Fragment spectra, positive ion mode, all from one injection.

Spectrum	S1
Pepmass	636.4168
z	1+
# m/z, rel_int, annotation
81.0701, 630, C6H9+
87.0442, 1619, C4H7O2+
89.0598, 10000, C4H9O2+
99.0805, 2172, C6H11O+
103.0754, 1792, C5H11O2+
131.0705, 460, C6H11O3+
133.0860, 7202, C6H13O3+
143.1069, 434, C8H15O2+
147.1016, 576, C7H15O3+
177.1124, 1909, C8H17O4+
239.1495, 439, C10H23O6+
283.1755, 421, C12H27O7+
619.3902, 2146, C28H59O14+
END
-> Ion C28H62NO14+, likely [M+NH4]+ of C28H58O14; structure open. Retention 5.5 min.

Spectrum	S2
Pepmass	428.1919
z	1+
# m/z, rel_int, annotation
301.1434, 3516, C18H21O4+
315.1226, 2019, C18H19O5+
319.1545, 2391, C18H23O5+
329.1382, 5122, C19H21O5+
329.1752, 2690, 
347.1487, 6577, C19H23O6+
351.1441, 2803, C18H23O7+
357.1332, 3071, C20H21O6+
365.1595, 4905, C19H25O7+
375.1435, 6885, C20H23O7+
375.1818, 3379, 
393.1541, 10000, C20H25O8+
393.1936, 2761, 
411.1646, 5669, C20H27O9+
END
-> Ion C20H30NO9+, likely [M+NH4]+ of C20H26O9; structure open. Retention 5.5 min.

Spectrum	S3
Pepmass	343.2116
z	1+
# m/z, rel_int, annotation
107.0856, 5820, C8H11+
139.0754, 6387, C8H11O2+
149.0962, 6606, C10H13O+
179.1067, 10000, C11H15O2+
195.1380, 5342, C12H19O2+
205.1223, 8774, 
217.1589, 7202, C15H21O+
221.1537, 7979, C14H21O2+
233.1174, 5557, 
251.1279, 8184, 
261.1851, 5635, C17H25O2+
263.1642, 5889, C16H23O3+
289.1799, 7803, C18H25O3+
307.1903, 6763, C18H27O4+
END
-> The ion is C18H31O6+. Retention 5.5 min.

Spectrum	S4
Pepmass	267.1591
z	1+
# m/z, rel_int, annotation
99.0441, 2583, 
107.0856, 2729, C8H11+
119.0856, 2993, C9H11+
121.1012, 3352, C9H13+
161.0962, 2617, C11H13O+
165.0913, 3960, C10H13O2+
175.1483, 2485, C13H19+
203.1433, 8457, C14H19O+
209.1174, 3174, C12H17O3+
221.1535, 4878, C14H21O2+
231.1381, 6201, C15H19O2+
249.1119, 2673, 
249.1489, 10000, C15H21O3+
267.1591, 3936, C15H23O4+ (precursor)
END
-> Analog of parthenolide (C=C1C(=O)OC2C1CCC(C)=CCCC1(C)OC21); mass difference +18.0106, +H2O. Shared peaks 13, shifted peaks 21. Ion formula C15H23O4+. Most simply water added: a hydrated form, or a less dehydrated ion of the same compound, position undetermined. Treat the relationship as a lead only. Retention 5.6 min.

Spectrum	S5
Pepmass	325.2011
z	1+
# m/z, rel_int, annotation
107.0856, 8232, C8H11+
115.0754, 9272, C6H11O2+
116.0788, 5542, 
121.1012, 5366, C9H13+
149.0963, 10000, C10H13O+
159.1171, 6836, C12H15+
179.1067, 7480, C11H15O2+
187.1118, 5654, 
205.1226, 8706, C13H17O2+
217.1589, 9155, C15H21O+
245.1537, 6079, C16H21O2+
261.1852, 6079, C17H25O2+
271.1695, 6284, C18H23O2+
289.1804, 7573, C18H25O3+
END
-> The ion is C18H29O5+. Retention 5.6 min.

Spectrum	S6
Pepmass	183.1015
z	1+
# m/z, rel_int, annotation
89.0598, 1511, C4H9O2+
91.0543, 1281, C7H7+
93.0699, 4839, C7H9+
95.0492, 3088, C6H7O+
95.0855, 1047, C7H11+
97.0648, 2297, C6H9O+
98.9842, 7925, 
103.0542, 862, C8H7+
121.0648, 10000, C8H9O+
123.0804, 1981, C8H11O+
127.0155, 3049, 
137.0962, 894, C9H13O+
155.0468, 1044, 
165.0911, 1129, C10H13O2+
END
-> Ion C10H15O3+, likely [M+H]+ of C10H14O3; structure open. Retention 5.6 min.
Structure candidates for C10H14O3 [M+H]+, most likely first: 2-(2-phenoxyethoxy)ethanol, OCCOCCOc1ccccc1 (10%); other (90%)

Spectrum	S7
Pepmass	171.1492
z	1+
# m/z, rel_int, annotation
83.0857, 1195, C6H11+
89.0710, 7144, C3H9N2O+
100.1121, 326, C6H14N+
171.1492, 10000, C9H19N2O+ (precursor)
END
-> Ion C9H19N2O+, likely [M+H]+ of C9H18N2O; structure open. Retention 5.6 min.
Structure candidates for C9H18N2O [M+H]+, most likely first: 2-amino-N-cyclohexylpropanamide, CC(N)C(=O)NC1CCCCC1 (8%); 2-(methylamino)-N-(1-methylcyclopentyl)acetamide, CNCC(=O)NC1(C)CCCC1 (4%); 1-Cyclohexyl-3-ethylurea, CCNC(=O)NC1CCCCC1 (4%); other (84%)

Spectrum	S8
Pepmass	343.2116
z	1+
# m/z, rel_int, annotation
107.0856, 4004, C8H11+
139.0754, 7437, C8H11O2+
149.0962, 5146, C10H13O+
179.1067, 10000, C11H15O2+
195.1381, 6426, C12H19O2+
205.1224, 6514, 
217.1589, 5781, C15H21O+
221.1538, 6919, C14H21O2+
225.1122, 4934, C12H17O4+
245.1538, 4797, C16H21O2+
251.1278, 6216, 
263.1644, 4558, C16H23O3+
289.1798, 5596, C18H25O3+
307.1901, 4626, C18H27O4+
END
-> The ion is C18H31O6+. Retention 5.6 min.

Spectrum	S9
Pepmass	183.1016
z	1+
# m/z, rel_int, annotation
89.0598, 1605, C4H9O2+
93.0700, 5024, C7H9+
95.0492, 3477, C6H7O+
95.0856, 2563, C7H11+
98.9842, 6201, 
107.0856, 4763, C8H11+
109.1013, 1864, C8H13+
113.9638, 2200, 
121.0649, 10000, C8H9O+
123.0805, 4944, C8H11O+
127.0155, 2482, 
137.0962, 2001, C9H13O+
165.0912, 2615, C10H13O2+
183.1020, 2009, C10H15O3+ (precursor)
END
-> Ion C10H15O3+, likely [M+H]+ of C10H14O3; structure open. Retention 5.7 min.

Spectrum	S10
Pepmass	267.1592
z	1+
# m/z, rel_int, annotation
99.0442, 1801, C5H7O2+
107.0857, 2291, C8H11+
121.1013, 5669, C9H13+
149.0963, 2871, C10H13O+
161.0963, 2004, C11H13O+
165.0911, 1565, C10H13O2+
173.0963, 1565, C12H13O+
175.1481, 1575, C13H19+
203.1433, 10000, C14H19O+
221.1536, 4106, C14H21O2+
231.1382, 6484, C15H19O2+
249.1122, 1824, 
249.1489, 6733, C15H21O3+
267.1589, 2142, C15H23O4+ (precursor)
END
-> The ion is C15H23O4+. Likely class: Prenol lipids. Retention 5.7 min.

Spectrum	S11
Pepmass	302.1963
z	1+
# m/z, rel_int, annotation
121.1013, 1277, C9H13+
149.0963, 687, C10H13O+
165.0912, 1552, C10H13O2+
175.1482, 707, C13H19+
181.1224, 2502, C11H17O2+
183.1018, 703, C10H15O3+
203.1432, 5405, C14H19O+
209.1172, 933, C12H17O3+
211.0966, 1993, 
221.1538, 3164, C14H21O2+
227.1279, 1239, C12H19O4+
231.1382, 3071, C15H19O2+
249.1488, 7861, C15H21O3+
267.1593, 10000, C15H23O4+
END
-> The ion is C15H28NO5+. Retention 5.7 min.

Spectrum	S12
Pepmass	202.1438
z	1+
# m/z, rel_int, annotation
79.0545, 904, C6H7+
83.0857, 1046, C6H11+
93.0700, 567, C7H9+
97.1013, 3398, C7H13+
107.0856, 2979, C8H11+
124.1122, 884, C8H14N+
125.0962, 4880, C8H13O+
135.0805, 2318, C9H11O+
142.1228, 1478, C8H16NO+
152.1071, 1041, C9H14NO+
153.0911, 2275, C9H13O2+
167.1068, 934, C10H15O2+
170.1177, 10000, C9H16NO2+
185.1174, 652, C10H17O3+
END
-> Ion C10H20NO3+, likely [M+H]+ of C10H19NO3; structure open. Likely class: Fatty Acyls. Retention 5.7 min.
Structure candidates for C10H19NO3 [M+H]+, most likely first: methyl 9-amino-9-oxononanoate, COC(=O)CCCCCCCC(N)=O (42%); 10-amino-10-oxodecanoic acid, NC(=O)CCCCCCCCC(=O)O (3%); 8-amino-3,6-dimethyl-8-oxooctanoic acid, CC(CCC(C)CC(=O)O)CC(N)=O (3%); other (52%)

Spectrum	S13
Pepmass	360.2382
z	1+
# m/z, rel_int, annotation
120.0476, 3022, 
205.1225, 4612, 
217.1589, 3591, C15H21O+
233.1174, 4116, 
251.1280, 5303, 
261.1852, 3428, C17H25O2+
263.1643, 3872, C16H23O3+
267.1593, 3489, C15H23O4+
281.1750, 3057, C16H25O4+
289.1799, 5806, C18H25O3+
307.1904, 8735, C18H27O4+
324.0935, 7988, 
325.2010, 10000, C18H29O5+
328.0521, 6045, 
END
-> Ion C18H34NO6+, likely [M+NH4]+ of C18H30O6; structure open. Retention 5.7 min.

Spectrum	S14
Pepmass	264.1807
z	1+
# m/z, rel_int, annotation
85.0286, 434, C4H5O2+
101.0598, 516, C5H9O2+
113.0598, 7891, C6H9O2+
131.0704, 10000, C6H11O3+
171.1017, 1099, C9H15O3+
189.1123, 2498, C9H17O4+
247.1543, 3398, C12H23O5+
END
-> Ion C12H26NO5+, likely [M+NH4]+ of C12H22O5; structure open. Retention 5.7 min.

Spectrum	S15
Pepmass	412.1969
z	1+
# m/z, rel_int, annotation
201.1120, 8647, C10H17O4+
271.1331, 1782, C17H19O3+
285.1487, 2357, C18H21O3+
303.1595, 2178, C18H23O4+
313.1438, 3506, C19H21O4+
317.1389, 1641, C18H21O5+
331.1543, 5508, C19H23O5+
341.1389, 1801, C20H21O5+
349.1653, 3860, C19H25O6+
359.1493, 5488, C20H23O6+
359.1867, 1667, 
377.1605, 10000, C20H25O7+
395.1722, 5767, 
412.1955, 2152, C20H30NO8+ (precursor)
END
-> Ion C20H30NO8+, likely [M+NH4]+ of C20H26O8; structure open. Retention 5.7 min.

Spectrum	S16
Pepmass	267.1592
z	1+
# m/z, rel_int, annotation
99.0442, 1530, C5H7O2+
107.0856, 2869, C8H11+
119.0857, 2241, C9H11+
121.1013, 3311, C9H13+
133.1013, 1517, C10H13+
161.0963, 1832, C11H13O+
165.0913, 3650, C10H13O2+
175.1483, 2739, C13H19+
203.1433, 10000, C14H19O+
221.1539, 4011, C14H21O2+
231.1382, 4233, C15H19O2+
249.1133, 2559, 
249.1497, 5977, C15H21O3+
267.1599, 2981, C15H23O4+ (precursor)
END
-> The ion is C15H23O4+. Likely class: Prenol lipids. Retention 5.8 min.

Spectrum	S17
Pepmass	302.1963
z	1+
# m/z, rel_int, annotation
107.0856, 662, C8H11+
135.0805, 2080, C9H11O+
139.0755, 1033, C8H11O2+
165.0912, 2319, C10H13O2+
175.1483, 1266, C13H19+
195.1378, 906, C12H19O2+
203.1433, 4106, C14H19O+
211.0967, 1586, 
221.1539, 5288, C14H21O2+
231.1382, 1805, C15H19O2+
241.1438, 712, C13H21O4+
249.1488, 5586, C15H21O3+
267.1595, 10000, C15H23O4+
285.1700, 1192, C15H25O5+
END
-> The ion is C15H28NO5+. Retention 5.8 min.

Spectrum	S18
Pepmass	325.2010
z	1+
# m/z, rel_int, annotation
83.0858, 2148, C6H11+
99.0805, 1864, C6H11O+
107.0856, 2610, C8H11+
163.1119, 1929, C11H15O+
165.0911, 3298, C10H13O2+
187.1119, 3286, 
203.1433, 4949, C14H19O+
205.1225, 10000, C13H17O2+
221.1537, 1984, C14H21O2+
233.1173, 4949, 
249.1489, 3259, C15H21O3+
251.1280, 5835, C14H19O4+
267.1595, 1681, C15H23O4+
307.1539, 1655, 
END
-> The ion is C18H29O5+. Retention 5.8 min.

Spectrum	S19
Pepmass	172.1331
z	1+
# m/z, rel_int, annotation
81.0700, 555, C6H9+
83.0856, 477, C6H11+
95.0855, 704, C7H11+
109.1011, 10000, C8H13+
119.0854, 826, C9H11+
137.0960, 591, C9H13O+
155.1066, 1812, C9H15O2+
END
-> The ion is C9H18NO2+. Retention 5.8 min.

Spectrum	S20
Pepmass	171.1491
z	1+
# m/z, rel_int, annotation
109.1012, 2089, C8H13+
119.0855, 482, 
137.0961, 659, 
154.1227, 10000, C9H16NO+
171.1491, 1448, C9H19N2O+ (precursor)
END
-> Ion C9H19N2O+, likely [M+H]+ of C9H18N2O; structure open. Retention 5.9 min.
Structure candidates for C9H18N2O [M+H]+, most likely first: 2-[1-(aminomethyl)cyclohexyl]acetamide, NCC1(CC(N)=O)CCCCC1 (18%); 7-(3-aminopropyl)azepan-2-one, NCCCC1CCCCC(=O)N1 (3%); other (79%)

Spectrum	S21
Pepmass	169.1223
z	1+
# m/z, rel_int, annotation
81.0701, 2788, C6H9+
91.0543, 2068, C7H7+
93.0699, 3774, C7H9+
95.0856, 1353, C7H11+
107.0856, 10000, C8H11+
109.0649, 1220, C7H9O+
109.1012, 4304, C8H13+
111.0805, 917, C7H11O+
119.0856, 1354, C9H11+
123.1168, 7271, C9H15+
133.1012, 1134, C10H13+
137.0962, 2111, C9H13O+
151.1118, 1190, C10H15O+
169.1224, 1235, C10H17O2+ (precursor)
END
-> Ion C10H17O2+, likely [M+H]+ of C10H16O2; structure open. Retention 5.9 min.

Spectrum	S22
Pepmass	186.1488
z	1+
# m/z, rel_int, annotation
81.0701, 526, C6H9+
91.0543, 2271, C7H7+
93.0699, 2214, C7H9+
95.0856, 7202, C7H11+
100.0757, 508, C5H10NO+
109.1012, 7822, C8H13+
112.1121, 586, C7H14N+
119.0856, 4910, C9H11+
134.0965, 1329, C9H12N+
136.1121, 864, C9H14N+
137.0961, 9341, C9H13O+
154.1227, 3406, C9H16NO+
186.1489, 10000, C10H20NO2+ (precursor)
END
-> The ion is C10H20NO2+. Retention 5.9 min.

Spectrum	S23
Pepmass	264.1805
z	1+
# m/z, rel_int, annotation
113.0598, 10000, C6H9O2+
131.0704, 4702, C6H11O3+
171.1016, 591, C9H15O3+
186.1491, 421, C10H20NO2+
187.1524, 1204, 
189.1122, 1554, C9H17O4+
247.1543, 1945, C12H23O5+
END
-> Ion C12H26NO5+, likely [M+NH4]+ of C12H22O5; structure open. Retention 5.9 min.

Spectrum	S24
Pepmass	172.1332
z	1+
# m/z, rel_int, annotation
81.0701, 532, C6H9+
83.0857, 487, C6H11+
88.0394, 587, 
95.0856, 662, C7H11+
109.1012, 10000, C8H13+
119.0856, 804, C9H11+
137.0962, 660, C9H13O+
155.1067, 1859, C9H15O2+
172.1333, 475, C9H18NO2+ (precursor)
END
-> Ion C9H18NO2+, likely [M+NH4]+ of C9H14O2; structure open. Retention 5.9 min.

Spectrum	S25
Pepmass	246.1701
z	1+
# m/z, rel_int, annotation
81.0700, 585, C6H9+
93.0698, 692, C7H9+
107.0855, 6157, C8H11+
109.1011, 542, C8H13+
123.1167, 10000, C9H15+
133.1011, 598, C10H13+
151.1117, 1497, C10H15O+
169.1222, 1100, C10H17O2+
END
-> The ion is C12H24NO4+. Likely class: Prenol lipids. Retention 6.0 min.

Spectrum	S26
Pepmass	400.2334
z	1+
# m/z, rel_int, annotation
89.0598, 8120, C4H9O2+
115.0754, 3735, C6H11O2+
133.0859, 5405, C6H13O3+
283.1699, 3242, C19H23O2+
301.1434, 3098, C18H21O4+
301.1801, 4836, C19H25O3+
319.1539, 3909, C18H23O5+
319.1909, 8638, C19H27O4+
329.1750, 4563, C20H25O4+
347.1480, 3831, 
347.1859, 7393, C20H27O5+
365.1585, 4839, 
365.1967, 10000, C20H29O6+
383.1699, 3428, 
END
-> Ion C20H34NO7+, likely [M+NH4]+ of C20H30O7; structure open. Retention 6.0 min.

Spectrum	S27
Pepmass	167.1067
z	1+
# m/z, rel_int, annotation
79.0545, 2126, C6H7+
81.0701, 2959, C6H9+
84.9598, 2238, 
91.0543, 1327, C7H7+
93.0700, 1887, C7H9+
97.1012, 1445, C7H13+
107.0856, 10000, C8H11+
109.0649, 7583, C7H9O+
121.1012, 3599, C9H13+
125.0598, 1375, C7H9O2+
125.0961, 4197, C8H13O+
131.0856, 2311, C10H11+
149.0962, 3479, C10H13O+
167.1068, 7798, C10H15O2+ (precursor)
END
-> The ion is C10H15O2+. Retention 6.0 min.

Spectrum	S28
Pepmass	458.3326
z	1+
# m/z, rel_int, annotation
75.0443, 6460, C3H7O2+
89.0598, 1744, C4H9O2+
97.0649, 2096, C6H9O+
99.0805, 2404, C6H11O+
103.0754, 1161, C5H11O2+
113.0598, 3176, C6H9O2+
115.0754, 6230, C6H11O2+
117.0910, 3713, C6H13O2+
133.0860, 10000, C6H13O3+
173.1174, 5386, C9H17O3+
191.1279, 5527, C9H19O4+
249.1699, 2415, C12H25O5+
307.2116, 1353, 
441.3058, 4268, C21H45O9+
END
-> Ion C21H48NO9+, likely [M+NH4]+ of C21H44O9; structure open. Likely class: Organooxygen compounds. Retention 6.0 min.

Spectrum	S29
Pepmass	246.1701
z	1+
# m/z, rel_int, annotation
81.0700, 599, C6H9+
93.0699, 697, C7H9+
107.0855, 6191, C8H11+
109.1011, 565, C8H13+
123.1168, 10000, C9H15+
133.1011, 582, C10H13+
151.1117, 1494, C10H15O+
169.1223, 1135, C10H17O2+
END
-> The ion is C12H24NO4+. Likely class: Prenol lipids. Retention 6.1 min.

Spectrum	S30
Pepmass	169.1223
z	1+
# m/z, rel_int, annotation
81.0701, 2856, C6H9+
91.0543, 978, C7H7+
93.0699, 7603, C7H9+
95.0492, 644, C6H7O+
95.0855, 523, C7H11+
105.0699, 1215, C8H9+
107.0855, 10000, C8H11+
109.0648, 1112, C7H9O+
109.1012, 1676, C8H13+
111.0804, 1478, C7H11O+
123.0807, 406, C8H11O+
123.1168, 7622, C9H15+
133.1012, 3235, C10H13+
151.1118, 1307, C10H15O+
END
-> Ion C10H17O2+, likely [M+H]+ of C10H16O2; structure open. Retention 6.1 min.

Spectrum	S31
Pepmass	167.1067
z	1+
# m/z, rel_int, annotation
79.0544, 1082, C6H7+
81.0701, 641, C6H9+
84.9598, 1519, 
91.0543, 594, C7H7+
93.0699, 1831, C7H9+
107.0856, 10000, C8H11+
109.0648, 1727, C7H9O+
121.1012, 4224, C9H13+
125.0962, 579, C8H13O+
131.0856, 684, C10H11+
135.0805, 635, C9H11O+
139.1119, 773, C9H15O+
149.0962, 1560, C10H13O+
167.1067, 7041, C10H15O2+ (precursor)
END
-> The ion is C10H15O2+. Retention 6.1 min.

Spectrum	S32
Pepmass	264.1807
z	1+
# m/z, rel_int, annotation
113.0598, 10000, C6H9O2+
131.0704, 2937, C6H11O3+
189.1123, 533, C9H17O4+
191.1068, 616, 
247.1544, 1242, C12H23O5+
END
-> Ion C12H26NO5+, likely [M+NH4]+ of C12H22O5; structure open. Retention 6.1 min.

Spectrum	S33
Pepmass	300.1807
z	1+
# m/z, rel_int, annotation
99.0441, 2925, C5H7O2+
101.0598, 1196, C5H9O2+
137.0963, 1329, C9H13O+
165.0912, 1234, C10H13O2+
167.1069, 785, C10H15O2+
183.1017, 5654, C10H15O3+
187.1122, 796, C13H15O+
205.1225, 2690, C13H17O2+
219.1381, 1108, C14H19O2+
223.1331, 5132, C13H19O3+
229.1222, 883, C15H17O2+
247.1331, 4316, C15H19O3+
265.1436, 10000, C15H21O4+
283.1541, 4548, C15H23O5+
END
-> Ion C15H26NO5+, likely [M+NH4]+ of C15H22O5; structure open. Retention 6.1 min.

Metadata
Source given for the study: environmental samples
MS platform: Q Exactive
Study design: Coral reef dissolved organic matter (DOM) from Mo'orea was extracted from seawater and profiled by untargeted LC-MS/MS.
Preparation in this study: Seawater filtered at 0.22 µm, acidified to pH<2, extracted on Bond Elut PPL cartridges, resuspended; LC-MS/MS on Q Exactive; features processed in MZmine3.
Run details: method: Q Exactive LC-MS/MS, PPL extract; material: seawater DOM (PPL extract); setting: coral reef, Mo'orea
Title: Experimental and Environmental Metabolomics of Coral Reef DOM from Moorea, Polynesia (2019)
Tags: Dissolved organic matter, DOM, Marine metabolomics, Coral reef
